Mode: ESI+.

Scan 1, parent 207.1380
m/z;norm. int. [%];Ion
189.1276;3;
174.1036;6;
165.1270;4;C11H17O+ (C2H2O lost)
161.1320;8;C12H17+ (CH2O2 lost)
161.0956;2;
159.0804;4;C11H11O+ (C2H8O lost)
156.0931;5;
149.0958;25;C10H13O+ (C3H6O lost)
149.0230;4;
147.1163;8;C11H15+ (C2H4O2 lost)
147.0801;6;C10H11O+ (C3H8O lost)
147.0435;5;
145.1006;3;
135.0801;3;
133.1006;7;C10H13+ (C3H6O2 lost)
131.0850;5;C10H11+ (C3H8O2 lost)
129.0694;2;
123.1162;8;C9H15+ (C4H4O2 lost)
123.0799;25;C8H11O+ (C5H8O lost)
121.1007;16;C9H13+ (C4H6O2 lost)
121.0641;5;C8H9O+ (C5H10O lost)
119.0850;37;C9H11+ (C4H8O2 lost)
119.0486;9;C8H7O+ (C5H12O lost)
109.1011;2;
109.0642;5;C7H9O+ (C6H10O lost)
107.0850;18;C8H11+
105.0694;22;C8H9+
95.0850;100;C7H11+
95.0489;4;
93.0694;14;C7H9+
91.0537;23;C7H7+
85.0645;2;
81.0694;5;C6H9+
What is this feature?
The ion is C13H19O2+. (p = 1.00). Observed at 7.9 min.
Possible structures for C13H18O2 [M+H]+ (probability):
  4-Oxo-b-ionone, CC(=O)C=CC1=C(C)C(=O)CCC1(C)C: 0.08
  3,5,5-trimethyl-4-[(E)-3-oxobut-1-enyl]cyclohex-2-en-1-one, CC(=O)C=CC1C(C)=CC(=O)CC1(C)C: 0.05
  something else: 0.87

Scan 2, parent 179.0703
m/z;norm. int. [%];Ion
147.0451;5;
137.1464;4;
129.8998;4;
119.0487;14;C8H7O+ (C2H4O2 lost)
105.0329;100;C7H5O+ (C3H6O2 lost)
95.0487;28;C6H7O+ (C4H4O2 lost)
91.0536;11;C7H7+ (C3H4O3 lost)
Annotation?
The ion is C10H11O3+. (p = 1.00). Observed at 7.9 min.

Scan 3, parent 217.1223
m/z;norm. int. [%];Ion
199.1118;4;
184.0880;2;
181.1014;3;
171.1168;41;C13H15+ (CH2O2 lost)
166.0775;3;
157.1010;25;C12H13+ (C2H4O2 lost)
156.0933;53;C12H12+•
155.0854;3;
145.1010;100;C11H13+ (C3H4O2 lost)
143.0853;27;C11H11+ (C3H6O2 lost)
142.0776;12;C11H10+•
141.0697;6;C11H9+ (C3H8O2 lost)
131.0852;5;C10H11+ (C4H6O2 lost)
130.0774;16;C10H10+•
129.0696;16;C10H9+ (C4H8O2 lost)
128.0619;6;
119.0851;4;C9H11+ (C5H6O2 lost)
117.0695;10;C9H9+
115.0541;2;
105.0695;14;C8H9+
91.0538;4;
What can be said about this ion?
The ion is C14H17O2+. (p = 1.00). Observed at 7.8 min.

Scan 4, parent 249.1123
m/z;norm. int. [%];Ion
203.1059;5;C13H15O2+ (CH2O2 lost)
187.1116;4;
185.0957;19;C13H13O+ (CH2O2 + H2O lost)
172.0876;3;
159.1167;11;C12H15+ (C2H2O4 lost)
157.1008;43;C12H13+ (C2H4O4 lost)
145.1007;100;C11H13+
143.0850;8;C11H11+
142.0772;11;C11H10+•
131.0853;4;C10H11+
130.0773;12;C10H10+•
129.0699;4;C10H9+
128.0611;3;
121.1008;2;
119.0850;4;C9H11+
117.0693;9;C9H9+
105.0693;12;C8H9+
91.0539;3;
Which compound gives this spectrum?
C14H17O4+; most likely C14H16O4 as [M+H]+. No structure assigned. (p = 0.72). Observed at 7.7 min.

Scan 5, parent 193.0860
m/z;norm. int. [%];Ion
186.2236;6;
183.1599;5;
177.9101;5;
135.0436;100;C8H7O2+ (C3H6O lost)
123.0685;5;
107.0485;20;C7H7O+ (C4H6O2 lost)
Annotation?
The ion is C11H13O3+. (p = 1.00). Observed at 8.0 min.
Possible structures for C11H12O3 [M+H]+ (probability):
  Piperonyl acetone, CC(=O)CCc1ccc2c(c1)OCO2: 0.37
  Helional, CC(C=O)Cc1ccc2c(c1)OCO2: 0.04
  something else: 0.59

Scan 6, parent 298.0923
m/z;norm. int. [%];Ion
147.0434;12;C9H7O2+
137.0593;73;C8H9O2+
121.0642;16;C8H9O+
119.0486;36;C8H7O+
109.0643;100;C7H9O+
95.0489;11;C6H7O+
93.0695;22;C7H9+
91.0536;17;C7H7+
86.9850;5;
81.0695;55;C6H9+
Identity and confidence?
The ion is C13H16NO7+. Class: Carboxylic acids and derivatives. (p = 0.99). Observed at 7.6 min.

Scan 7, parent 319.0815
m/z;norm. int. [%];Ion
301.0709;12;
275.1369;4;
196.7815;4;
177.0553;8;
175.1123;4;
153.0178;100;C7H5O4+
151.0385;12;C8H7O3+
149.0589;11;C9H9O2+
124.0982;4;
Identity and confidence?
C16H15O7+; most likely C16H14O7 as [M+H]+. No structure assigned. (p = 0.97). Observed at 7.6 min.

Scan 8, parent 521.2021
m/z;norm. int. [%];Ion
288.3577;4;
220.7430;4;
189.0904;5;C12H13O2+
165.9245;4;
163.0751;22;C10H11O2+
161.0598;10;C10H9O2+
137.0597;6;C8H9O2+
133.0645;3;
131.0486;100;C9H7O+
103.0535;12;C8H7+
What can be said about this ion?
The ion is C26H33O11+. (p = 1.00). Observed at 7.8 min.

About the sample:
Organism: Sorghum bicolor
Instrument: Orbitrap Fusion
Preparation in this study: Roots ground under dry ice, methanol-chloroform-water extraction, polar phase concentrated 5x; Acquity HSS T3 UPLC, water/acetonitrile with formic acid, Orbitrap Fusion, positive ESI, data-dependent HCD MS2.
This injection: material: root; strain: accession PI29; method: HSS T3 reversed-phase LC, positive ESI, Orbitrap Fusion
Study: Sorghum Root Metabolomics
Keywords: Sorghum, root, plant
